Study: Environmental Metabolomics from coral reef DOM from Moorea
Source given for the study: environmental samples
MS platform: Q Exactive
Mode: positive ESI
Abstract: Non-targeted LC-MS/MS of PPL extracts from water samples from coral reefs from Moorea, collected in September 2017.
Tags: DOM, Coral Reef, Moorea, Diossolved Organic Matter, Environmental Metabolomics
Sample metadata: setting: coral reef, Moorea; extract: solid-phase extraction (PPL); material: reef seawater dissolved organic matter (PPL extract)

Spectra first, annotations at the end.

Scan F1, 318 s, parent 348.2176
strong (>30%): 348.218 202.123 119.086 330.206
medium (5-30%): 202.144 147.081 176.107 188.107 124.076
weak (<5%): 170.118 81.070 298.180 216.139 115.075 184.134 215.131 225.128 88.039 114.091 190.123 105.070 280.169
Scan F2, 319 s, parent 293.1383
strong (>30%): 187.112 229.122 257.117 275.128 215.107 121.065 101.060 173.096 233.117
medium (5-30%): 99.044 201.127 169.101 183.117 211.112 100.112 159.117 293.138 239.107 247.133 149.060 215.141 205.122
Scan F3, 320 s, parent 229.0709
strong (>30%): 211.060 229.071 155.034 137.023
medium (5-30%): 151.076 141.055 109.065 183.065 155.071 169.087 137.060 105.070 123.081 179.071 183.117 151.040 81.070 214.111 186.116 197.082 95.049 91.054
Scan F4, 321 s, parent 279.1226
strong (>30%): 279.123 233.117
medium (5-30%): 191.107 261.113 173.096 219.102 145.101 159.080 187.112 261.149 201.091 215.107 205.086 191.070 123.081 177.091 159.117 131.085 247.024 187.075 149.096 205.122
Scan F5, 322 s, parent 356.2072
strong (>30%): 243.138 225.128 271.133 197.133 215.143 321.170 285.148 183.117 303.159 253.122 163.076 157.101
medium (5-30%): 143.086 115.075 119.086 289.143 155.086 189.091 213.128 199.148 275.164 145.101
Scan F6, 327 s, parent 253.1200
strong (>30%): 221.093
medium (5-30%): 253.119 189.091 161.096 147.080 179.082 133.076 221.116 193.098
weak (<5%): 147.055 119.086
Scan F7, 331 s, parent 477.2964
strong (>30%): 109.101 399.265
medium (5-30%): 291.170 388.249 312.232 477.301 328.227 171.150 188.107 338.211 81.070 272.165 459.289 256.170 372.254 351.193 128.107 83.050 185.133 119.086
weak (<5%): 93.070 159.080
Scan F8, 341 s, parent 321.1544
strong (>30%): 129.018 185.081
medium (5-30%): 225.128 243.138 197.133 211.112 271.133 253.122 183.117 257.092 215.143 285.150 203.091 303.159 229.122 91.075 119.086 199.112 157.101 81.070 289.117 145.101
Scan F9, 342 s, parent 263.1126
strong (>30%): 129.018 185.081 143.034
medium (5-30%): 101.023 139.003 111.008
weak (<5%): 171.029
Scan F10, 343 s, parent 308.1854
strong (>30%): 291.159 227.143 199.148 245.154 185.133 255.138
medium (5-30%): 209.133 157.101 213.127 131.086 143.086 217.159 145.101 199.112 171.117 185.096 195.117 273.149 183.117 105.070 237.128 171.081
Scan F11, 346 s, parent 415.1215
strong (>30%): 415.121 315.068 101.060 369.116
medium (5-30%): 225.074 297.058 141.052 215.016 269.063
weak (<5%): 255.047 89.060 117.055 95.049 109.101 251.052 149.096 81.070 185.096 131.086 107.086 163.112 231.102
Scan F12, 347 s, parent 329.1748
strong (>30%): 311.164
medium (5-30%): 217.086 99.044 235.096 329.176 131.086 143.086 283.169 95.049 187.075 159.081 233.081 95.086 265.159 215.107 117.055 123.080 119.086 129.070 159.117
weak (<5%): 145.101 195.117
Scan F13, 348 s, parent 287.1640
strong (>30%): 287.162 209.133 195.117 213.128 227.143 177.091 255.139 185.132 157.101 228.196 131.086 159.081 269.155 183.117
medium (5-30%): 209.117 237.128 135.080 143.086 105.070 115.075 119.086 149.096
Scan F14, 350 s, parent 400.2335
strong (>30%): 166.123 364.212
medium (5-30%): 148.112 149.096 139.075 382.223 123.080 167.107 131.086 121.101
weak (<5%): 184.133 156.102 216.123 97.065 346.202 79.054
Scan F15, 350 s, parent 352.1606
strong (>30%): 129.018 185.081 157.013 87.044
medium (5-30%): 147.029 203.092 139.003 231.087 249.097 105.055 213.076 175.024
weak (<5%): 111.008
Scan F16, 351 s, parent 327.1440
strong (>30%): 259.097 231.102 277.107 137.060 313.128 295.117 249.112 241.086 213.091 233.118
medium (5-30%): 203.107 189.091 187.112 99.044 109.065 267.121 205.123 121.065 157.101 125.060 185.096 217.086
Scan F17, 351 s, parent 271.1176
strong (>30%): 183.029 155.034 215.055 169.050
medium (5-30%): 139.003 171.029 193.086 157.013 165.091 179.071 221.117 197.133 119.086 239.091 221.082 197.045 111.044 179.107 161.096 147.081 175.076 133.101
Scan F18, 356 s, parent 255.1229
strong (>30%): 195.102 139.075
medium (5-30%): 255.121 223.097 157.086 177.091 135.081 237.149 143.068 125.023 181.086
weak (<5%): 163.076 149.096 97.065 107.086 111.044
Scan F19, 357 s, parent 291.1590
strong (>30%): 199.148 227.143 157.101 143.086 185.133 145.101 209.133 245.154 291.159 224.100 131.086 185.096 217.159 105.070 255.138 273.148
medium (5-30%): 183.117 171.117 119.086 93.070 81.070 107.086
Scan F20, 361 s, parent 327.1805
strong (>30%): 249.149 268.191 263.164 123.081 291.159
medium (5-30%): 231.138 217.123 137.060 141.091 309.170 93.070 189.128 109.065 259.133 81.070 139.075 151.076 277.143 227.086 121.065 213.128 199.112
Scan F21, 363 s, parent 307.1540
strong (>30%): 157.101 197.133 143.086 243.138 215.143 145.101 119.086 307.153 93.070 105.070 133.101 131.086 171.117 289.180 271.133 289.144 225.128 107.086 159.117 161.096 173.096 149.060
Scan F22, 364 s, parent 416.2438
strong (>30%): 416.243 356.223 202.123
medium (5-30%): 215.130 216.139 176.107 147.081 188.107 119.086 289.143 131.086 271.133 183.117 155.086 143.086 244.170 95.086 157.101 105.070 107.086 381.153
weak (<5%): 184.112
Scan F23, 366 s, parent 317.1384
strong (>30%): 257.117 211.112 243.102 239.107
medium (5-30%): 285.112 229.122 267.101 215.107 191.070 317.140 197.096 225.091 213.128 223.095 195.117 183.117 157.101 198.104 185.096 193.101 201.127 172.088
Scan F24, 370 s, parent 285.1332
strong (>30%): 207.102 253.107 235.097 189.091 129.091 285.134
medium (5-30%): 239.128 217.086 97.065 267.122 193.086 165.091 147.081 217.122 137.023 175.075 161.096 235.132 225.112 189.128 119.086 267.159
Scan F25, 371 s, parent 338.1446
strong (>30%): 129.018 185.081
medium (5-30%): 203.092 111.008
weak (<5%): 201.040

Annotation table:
F1 (348.2176): Ion C20H30NO4+, likely [M+H]+ of C20H29NO4; structure open. Confidence 0.86.
Peak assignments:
  348.218 precursor
  330.206 C20H28NO3+ (H2O lost)
  298.180 C19H24NO2+ (CH6O2 lost)
  280.169 C19H22NO+ (CH8O3 lost)
  216.139 C14H18NO+ (C6H12O3 lost)
  202.144 C10H20NO3+ (C10H10O lost)
  202.123 C13H16NO+ (C7H14O3 lost)
  190.123 C12H16NO+ (C8H14O3 lost)
  188.107 C12H14NO+ (C8H16O3 lost)
  184.134 C10H18NO2+ (C10H12O2 lost)
  176.107 C11H14NO+ (C9H16O3 lost)
  170.118 C9H16NO2+ (C11H14O2 lost)
  147.081 C10H11O+
  124.076 C7H10NO+
  119.086 C9H11+
  115.075 C6H11O2+
  114.091 C6H12NO+
  105.070 C8H9+
  88.039 C3H6NO2+
  81.070 C6H9+
F2 (293.1383): Composition C16H21O5+; not identified further. Confidence 1.00.
Peak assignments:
  293.138 precursor
  275.128 C16H19O4+ (H2O lost)
  257.117 C16H17O3+ (2 H2O lost)
  247.133 C15H19O3+ (CH2O2 lost)
  239.107 C16H15O2+ (3 H2O lost)
  233.117 C14H17O3+ (C2H4O2 lost)
  229.122 C15H17O2+ (CH2O2 + H2O lost)
  215.107 C14H15O2+ (C2H6O3 lost)
  211.112 C15H15O+ (CH6O4 lost)
  205.122 C13H17O2+ (C3H4O3 lost)
  201.127 C14H17O+ (C2H4O4 lost)
  187.112 C13H15O+ (C3H6O4 lost)
  183.117 C14H15+ (C2H6O5 lost)
  173.096 C12H13O+ (C4H8O4 lost)
  169.101 C13H13+ (C3H8O5 lost)
  159.117 C12H15+ (C4H6O5 lost)
  149.060 C9H9O2+ (C7H12O3 lost)
  121.065 C8H9O+ (C8H12O4 lost)
  101.060 C5H9O2+ (C11H12O3 lost)
  99.044 C5H7O2+ (C11H14O3 lost)
F3 (229.0709): Ion C10H13O6+, likely [M+H]+ of C10H12O6; structure open.
Peak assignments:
  229.071 precursor
  211.060 C10H11O5+ (H2O lost)
  183.065 C9H11O4+ (CH2O2 lost)
  155.071 C8H11O3+ (C2H2O3 lost)
  155.034 C7H7O4+ (C3H6O2 lost)
  151.076 C9H11O2+ (CH2O4 lost)
  151.040 C8H7O3+ (C2H6O3 lost)
  141.055 C7H9O3+ (C3H4O3 lost)
  137.060 C8H9O2+ (C2H4O4 lost)
  137.023 C7H5O3+ (C3H8O3 lost)
  123.081 C8H11O+ (C2H2O5 lost)
  109.065 C7H9O+ (C3H4O5 lost)
  105.070 C8H9+ (C2H4O6 lost)
  95.049 C6H7O+ (C4H6O5 lost)
  91.054 C7H7+ (C3H6O6 lost)
  81.070 C6H9+ (C4H4O6 lost)
F4 (279.1226): Ion C15H19O5+, likely [M+H]+ of C15H18O5; structure open. Confidence 0.81.
Peak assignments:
  279.123 precursor
  261.113 C15H17O4+ (H2O lost)
  233.117 C14H17O3+ (CH2O2 lost)
  219.102 C13H15O3+ (C2H4O2 lost)
  215.107 C14H15O2+ (CH2O2 + H2O lost)
  205.122 C13H17O2+ (C2H2O3 lost)
  205.086 C12H13O3+ (C3H6O2 lost)
  201.091 C13H13O2+ (C2H6O3 lost)
  191.107 C12H15O2+ (C3H4O3 lost)
  191.070 C11H11O3+ (C4H8O2 lost)
  187.112 C13H15O+ (C2H4O4 lost)
  187.075 C12H11O2+ (C3H8O3 lost)
  177.091 C11H13O2+ (C4H6O3 lost)
  173.096 C12H13O+ (C3H6O4 lost)
  159.117 C12H15+ (C3H4O5 lost)
  159.080 C11H11O+ (C4H8O4 lost)
  149.096 C10H13O+ (C5H6O4 lost)
  123.081 C8H11O+ (C7H8O4 lost)
F5 (356.2072): Composition C18H30NO6+; not identified further. Confidence 1.00.
Peak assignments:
  321.170 C18H25O5+ (H2O + NH3 lost)
  303.159 C18H23O4+ (2 H2O + NH3 lost)
  289.143 C17H21O4+ (CH9NO2 lost)
  285.148 C18H21O3+ (H9NO3 lost)
  275.164 C17H23O3+ (CH7NO3 lost)
  271.133 C17H19O3+ (CH11NO3 lost)
  253.122 C17H17O2+ (CH13NO4 lost)
  243.138 C16H19O2+ (C2H11NO4 lost)
  225.128 C16H17O+ (C2H13NO5 lost)
  215.143 C15H19O+ (C3H11NO5 lost)
  213.128 C15H17O+ (C3H13NO5 lost)
  199.148 C15H19+ (C3H11NO6 lost)
  197.133 C15H17+ (C3H13NO6 lost)
  189.091 C12H13O2+ (C6H17NO4 lost)
  183.117 C14H15+ (C4H15NO6 lost)
  163.076 C10H11O2+ (C8H19NO4 lost)
  157.101 C12H13+ (C6H17NO6 lost)
  155.086 C12H11+
  143.086 C11H11+
  119.086 C9H11+
  115.075 C6H11O2+
F6 (253.1200): No confident match or formula.
F7 (477.2964): Ion C26H41N2O6+, likely [M+H]+ of C26H40N2O6; structure open. Confidence 0.85.
Peak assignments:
  477.301 precursor
  399.265 C24H35N2O3+ (C2H6O3 lost)
  388.249 C23H34NO4+ (C3H7NO2 lost)
  372.254 C23H34NO3+ (C3H7NO3 lost)
  351.193 C18H27N2O5+ (C8H14O lost)
  328.227 C21H30NO2+ (C5H11NO4 lost)
  312.232 C21H30NO+ (C5H11NO5 lost)
  291.170 C16H23N2O3+ (C10H18O3 lost)
  272.165 C17H22NO2+
  256.170 C17H22NO+
  188.107 C12H14NO+
  185.133 C14H17+
  171.150 C9H19N2O+
  159.080 C11H11O+
  128.107 C7H14NO+
  119.086 C9H11+
  109.101 C8H13+
  93.070 C7H9+
  83.050 C5H7O+
  81.070 C6H9+
F8 (321.1544): Ion C14H25O8+, likely [M+H]+ of C14H24O8; structure open. Confidence 0.97.
Peak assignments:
  203.091 C9H15O5+ (C5H10O3 lost)
  185.081 C9H13O4+ (C5H12O4 lost)
  157.101 C12H13+ (C2H12O8 lost)
  129.018 C5H5O4+ (C9H20O4 lost)
  119.086 C9H11+
  91.075 C4H11O2+
  81.070 C6H9+
F9 (263.1126): Ion C11H19O7+, likely [M+H]+ of C11H18O7; structure open.
Peak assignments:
  185.081 C9H13O4+ (C2H6O3 lost)
  143.034 C6H7O4+ (C5H12O3 lost)
  129.018 C5H5O4+ (C6H14O3 lost)
  111.008 C5H3O3+ (C6H16O4 lost)
  101.023 C4H5O3+ (C7H14O4 lost)
Possible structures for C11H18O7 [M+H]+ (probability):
  CCCCOC(=O)CC(O)(CC(=O)OC)C(=O)O (in silico) 0.05
  CCCCOC(=O)CC(O)(CC(=O)O)C(=O)OC (in silico) 0.04
  CCCOC(=O)CC(O)(CC(=O)OC)C(=O)OC 0.03
  not listed 0.88
F10 (308.1854): Level 3: related to the [M+NH4]+ ion of Ambrosic acid, C=C(C(=O)O)C1CC2(C)C(=O)CCC23OC1CC3C, with +C2H2 (+26.0157 Da). (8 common, 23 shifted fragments) That gives C17H22O4 ([M+NH4]+). Most simply C2H2 more (two carbons and a double bond), position undetermined. The link is tentative.
Peak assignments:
  291.159 C17H23O4+ (NH3 lost)
  273.149 C17H21O3+ (H2O + NH3 lost)
  255.138 C17H19O2+ (2 H2O + NH3 lost)
  245.154 C16H21O2+ (CH5NO2 lost)
  237.128 C17H17O+ (H9NO3 lost)
  227.143 C16H19O+ (CH7NO3 lost)
  217.159 C15H21O+ (C2H5NO3 lost)
  213.127 C15H17O+ (C2H9NO3 lost)
  209.133 C16H17+ (CH9NO4 lost)
  199.148 C15H19+ (C2H7NO4 lost)
  199.112 C14H15O+ (C3H11NO3 lost)
  195.117 C15H15+ (C2H11NO4 lost)
  185.133 C14H17+ (C3H9NO4 lost)
  183.117 C14H15+ (C3H11NO4 lost)
  171.117 C13H15+ (C4H11NO4 lost)
  157.101 C12H13+ (C5H13NO4 lost)
  143.086 C11H11+ (C6H15NO4 lost)
  105.070 C8H9+
F11 (415.1215): Ion C16H24NaO11+, likely [M+Na]+ of C16H24O11; structure open. Confidence 0.95.
Peak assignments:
  415.121 precursor
  369.116 C15H22NaO9+ (CH2O2 lost)
  315.068 C11H16NaO9+ (C5H8O2 lost)
  297.058 C11H14NaO8+ (C5H10O3 lost)
  269.063 C10H14NaO7+ (C6H10O4 lost)
  255.047 C9H12NaO7+ (C7H12O4 lost)
  251.052 C10H12NaO6+ (C6H12O5 lost)
  225.074 C9H14NaO5+ (C7H10O6 lost)
  215.016 C6H8NaO7+
  149.096 C10H13O+
  141.052 C5H10NaO3+
  117.055 C5H9O3+
  109.101 C8H13+
  101.060 C5H9O2+
  95.049 C6H7O+
  89.060 C4H9O2+
F12 (329.1748): Composition C20H25O4+; not identified further.
Peak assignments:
  329.176 precursor
  311.164 C20H23O3+ (H2O lost)
  283.169 C19H23O2+ (CH2O2 lost)
  265.159 C19H21O+ (CH2O2 + H2O lost)
  235.096 C13H15O4+ (C7H10 lost)
  233.081 C13H13O4+ (C7H12 lost)
  217.086 C13H13O3+ (C7H12O lost)
  215.107 C14H15O2+ (C6H10O2 lost)
  195.117 C15H15+ (C5H10O4 lost)
  187.075 C12H11O2+ (C8H14O2 lost)
  159.117 C12H15+ (C8H10O4 lost)
  159.081 C11H11O+ (C9H14O3 lost)
  143.086 C11H11+ (C9H14O4 lost)
  129.070 C10H9+
  123.080 C8H11O+
  119.086 C9H11+
  117.055 C5H9O3+
  99.044 C5H7O2+
  95.086 C7H11+
  95.049 C6H7O+
F13 (287.1640): Unknown.
F14 (400.2335): Composition C20H34NO7+; not identified further. Confidence 1.00.
Peak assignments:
  382.223 C20H32NO6+ (H2O lost)
  364.212 C20H30NO5+ (2 H2O lost)
  184.133 C10H18NO2+
  167.107 C10H15O2+
  166.123 C10H16NO+
  156.102 C8H14NO2+
  149.096 C10H13O+
  148.112 C10H14N+
  139.075 C8H11O2+
  123.080 C8H11O+
  121.101 C9H13+
F15 (352.1606): Ion C14H26NO9+, likely [M+NH4]+ of C14H22O9; structure open. Confidence 0.99.
Peak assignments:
  249.097 C10H17O7+ (C4H9NO2 lost)
  231.087 C10H15O6+ (C4H11NO3 lost)
  203.092 C9H15O5+ (C5H11NO4 lost)
  185.081 C9H13O4+ (C5H13NO5 lost)
  175.024 C6H7O6+ (C8H19NO3 lost)
  157.013 C6H5O5+ (C8H21NO4 lost)
  147.029 C5H7O5+
  129.018 C5H5O4+
  105.055 C4H9O3+
  87.044 C4H7O2+
F16 (327.1440): Ion C16H23O7+, likely [M+H]+ of C16H22O7; structure open. Confidence 0.96.
Peak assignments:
  313.128 C15H21O7+ (CH2 lost)
  277.107 C15H17O5+ (CH6O2 lost)
  259.097 C15H15O4+ (CH8O3 lost)
  249.112 C14H17O4+ (C2H6O3 lost)
  241.086 C15H13O3+ (CH10O4 lost)
  233.118 C14H17O3+ (C2H6O4 lost)
  231.102 C14H15O3+ (C2H8O4 lost)
  217.086 C13H13O3+ (C3H10O4 lost)
  213.091 C14H13O2+ (C2H10O5 lost)
  205.123 C13H17O2+ (C3H6O5 lost)
  203.107 C13H15O2+ (C3H8O5 lost)
  189.091 C12H13O2+ (C4H10O5 lost)
  187.112 C13H15O+ (C3H8O6 lost)
  185.096 C13H13O+ (C3H10O6 lost)
  157.101 C12H13+ (C4H10O7 lost)
  137.060 C8H9O2+ (C8H14O5 lost)
  125.060 C7H9O2+
  121.065 C8H9O+
  109.065 C7H9O+
  99.044 C5H7O2+
F17 (271.1176): Composition C13H19O6+; not identified further. Confidence 0.91.
Peak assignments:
  239.091 C12H15O5+ (CH4O lost)
  221.082 C12H13O4+ (CH6O2 lost)
  215.055 C9H11O6+ (C4H8 lost)
  197.045 C9H9O5+ (C4H10O lost)
  193.086 C11H13O3+ (C2H6O3 lost)
  183.029 C8H7O5+ (C5H12O lost)
  179.107 C11H15O2+ (C2H4O4 lost)
  179.071 C10H11O3+ (C3H8O3 lost)
  175.076 C11H11O2+ (C2H8O4 lost)
  171.029 C7H7O5+ (C6H12O lost)
  169.050 C8H9O4+ (C5H10O2 lost)
  165.091 C10H13O2+ (C3H6O4 lost)
  161.096 C11H13O+ (C2H6O5 lost)
  157.013 C6H5O5+ (C7H14O lost)
  155.034 C7H7O4+ (C6H12O2 lost)
  147.081 C10H11O+ (C3H8O5 lost)
  133.101 C10H13+ (C3H6O6 lost)
  119.086 C9H11+ (C4H8O6 lost)
  111.044 C6H7O2+ (C7H12O4 lost)
F18 (255.1229): Ion C13H19O5+, likely [M+H]+ of C13H18O5; structure open.
Peak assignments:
  255.121 precursor
  223.097 C12H15O4+ (CH4O lost)
  195.102 C11H15O3+ (C2H4O2 lost)
  181.086 C10H13O3+ (C3H6O2 lost)
  177.091 C11H13O2+ (C2H6O3 lost)
  163.076 C10H11O2+ (C3H8O3 lost)
  157.086 C8H13O3+ (C5H6O2 lost)
  139.075 C8H11O2+ (C5H8O3 lost)
  135.081 C9H11O+ (C4H8O4 lost)
  125.023 C6H5O3+ (C7H14O2 lost)
F19 (291.1590): Level 3: related to the [M+H]+ ion of Burrodin, C=C1C(=O)OC2CC(C)C3C(O)CC(=O)C3(C)CC12, with +C2H2 (+26.0157 Da). (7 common, 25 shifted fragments) That gives C17H22O4 ([M+H]+). The formula is firmer than the structure. May be an in-source fragment of F20.
Peak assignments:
  291.159 precursor
  273.148 C17H21O3+ (H2O lost)
  255.138 C17H19O2+ (2 H2O lost)
  245.154 C16H21O2+ (CH2O2 lost)
  227.143 C16H19O+ (CH2O2 + H2O lost)
  217.159 C15H21O+ (C2H2O3 lost)
  209.133 C16H17+ (CH6O4 lost)
  199.148 C15H19+ (C2H4O4 lost)
  185.133 C14H17+ (C3H6O4 lost)
  185.096 C13H13O+ (C4H10O3 lost)
  183.117 C14H15+ (C3H8O4 lost)
  171.117 C13H15+ (C4H8O4 lost)
  157.101 C12H13+ (C5H10O4 lost)
  143.086 C11H11+ (C6H12O4 lost)
  119.086 C9H11+ (C8H12O4 lost)
  107.086 C8H11+ (C9H12O4 lost)
  105.070 C8H9+ (C9H14O4 lost)
  93.070 C7H9+ (C10H14O4 lost)
  81.070 C6H9+
F20 (327.1805): Ion C17H27O6+, likely [M+H]+ of C17H26O6; structure open.
Peak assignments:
  309.170 C17H25O5+ (H2O lost)
  291.159 C17H23O4+ (2 H2O lost)
  277.143 C16H21O4+ (CH6O2 lost)
  263.164 C16H23O3+ (CH2O2 + H2O lost)
  259.133 C16H19O3+ (CH8O3 lost)
  249.149 C15H21O3+ (C2H6O3 lost)
  231.138 C15H19O2+ (C2H8O4 lost)
  217.123 C14H17O2+ (C3H10O4 lost)
  213.128 C15H17O+ (C2H10O5 lost)
  199.112 C14H15O+ (C3H12O5 lost)
  189.128 C13H17O+ (C4H10O5 lost)
  151.076 C9H11O2+ (C8H16O4 lost)
  141.091 C8H13O2+ (C9H14O4 lost)
  139.075 C8H11O2+ (C9H16O4 lost)
  137.060 C8H9O2+ (C9H18O4 lost)
  123.081 C8H11O+
  121.065 C8H9O+
  109.065 C7H9O+
  93.070 C7H9+
  81.070 C6H9+
F21 (307.1540): Composition C17H23O5+; not identified further. Confidence 1.00.
Peak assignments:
  307.153 precursor
  289.144 C17H21O4+ (H2O lost)
  271.133 C17H19O3+ (2 H2O lost)
  243.138 C16H19O2+ (CH2O2 + H2O lost)
  225.128 C16H17O+ (CH6O4 lost)
  215.143 C15H19O+ (C2H4O4 lost)
  197.133 C15H17+ (C2H6O5 lost)
  173.096 C12H13O+ (C5H10O4 lost)
  171.117 C13H15+ (C4H8O5 lost)
  161.096 C11H13O+ (C6H10O4 lost)
  159.117 C12H15+ (C5H8O5 lost)
  157.101 C12H13+ (C5H10O5 lost)
  149.060 C9H9O2+ (C8H14O3 lost)
  143.086 C11H11+ (C6H12O5 lost)
  133.101 C10H13+ (C7H10O5 lost)
  119.086 C9H11+ (C8H12O5 lost)
  107.086 C8H11+
  105.070 C8H9+
  93.070 C7H9+
F22 (416.2438): Composition C24H34NO5+; not identified further. Confidence 0.98.
Peak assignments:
  416.243 precursor
  356.223 C22H30NO3+ (C2H4O2 lost)
  289.143 C17H21O4+ (C7H13NO lost)
  271.133 C17H19O3+ (C7H15NO2 lost)
  244.170 C16H22NO+ (C8H12O4 lost)
  216.139 C14H18NO+
  215.130 C14H17NO+•
  202.123 C13H16NO+
  188.107 C12H14NO+
  184.112 C13H14N+
  183.117 C14H15+
  176.107 C11H14NO+
  157.101 C12H13+
  155.086 C12H11+
  147.081 C10H11O+
  143.086 C11H11+
  119.086 C9H11+
  107.086 C8H11+
  105.070 C8H9+
  95.086 C7H11+
F23 (317.1384): Composition C18H21O5+; not identified further.
Peak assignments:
  317.140 precursor
  285.112 C17H17O4+ (CH4O lost)
  267.101 C17H15O3+ (CH6O2 lost)
  257.117 C16H17O3+ (C2H4O2 lost)
  243.102 C15H15O3+ (C3H6O2 lost)
  239.107 C16H15O2+ (C2H6O3 lost)
  229.122 C15H17O2+ (C3H4O3 lost)
  225.091 C15H13O2+ (C3H8O3 lost)
  215.107 C14H15O2+ (C4H6O3 lost)
  213.128 C15H17O+ (C3H4O4 lost)
  211.112 C15H15O+ (C3H6O4 lost)
  201.127 C14H17O+ (C4H4O4 lost)
  197.096 C14H13O+ (C4H8O4 lost)
  195.117 C15H15+ (C3H6O5 lost)
  193.101 C15H13+ (C3H8O5 lost)
  191.070 C11H11O3+ (C7H10O2 lost)
  185.096 C13H13O+ (C5H8O4 lost)
  183.117 C14H15+ (C4H6O5 lost)
  157.101 C12H13+ (C6H8O5 lost)
F24 (285.1332): Ion C14H21O6+, likely [M+H]+ of C14H20O6; structure open.
Peak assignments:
  285.134 precursor
  267.122 C14H19O5+ (H2O lost)
  253.107 C13H17O5+ (CH4O lost)
  239.128 C13H19O4+ (CH2O2 lost)
  235.097 C13H15O4+ (CH6O2 lost)
  225.112 C12H17O4+ (C2H4O2 lost)
  217.086 C13H13O3+ (CH8O3 lost)
  207.102 C12H15O3+ (C2H6O3 lost)
  193.086 C11H13O3+ (C3H8O3 lost)
  189.128 C13H17O+ (CH4O5 lost)
  189.091 C12H13O2+ (C2H8O4 lost)
  175.075 C11H11O2+ (C3H10O4 lost)
  165.091 C10H13O2+ (C4H8O4 lost)
  161.096 C11H13O+ (C3H8O5 lost)
  147.081 C10H11O+ (C4H10O5 lost)
  137.023 C7H5O3+ (C7H16O3 lost)
  129.091 C7H13O2+ (C7H8O4 lost)
  119.086 C9H11+ (C5H10O6 lost)
  97.065 C6H9O+ (C8H12O5 lost)
F25 (338.1446): Ion C13H24NO9+, likely [M+NH4]+ of C13H20O9; structure open. Likely class: Carboxylic acids and derivatives.
Peak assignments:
  203.092 C9H15O5+ (C4H9NO4 lost)
  185.081 C9H13O4+ (C4H11NO5 lost)
  129.018 C5H5O4+
  111.008 C5H3O3+
Possible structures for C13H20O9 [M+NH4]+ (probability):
  CCCCOC(=O)CC(O)(CC(=O)OC(C)C(=O)O)C(=O)O (in silico) 0.10
  CCOC(=O)CC(O)(CC(=O)OCC(=O)OC)C(=O)OCC 0.04
  not listed 0.86
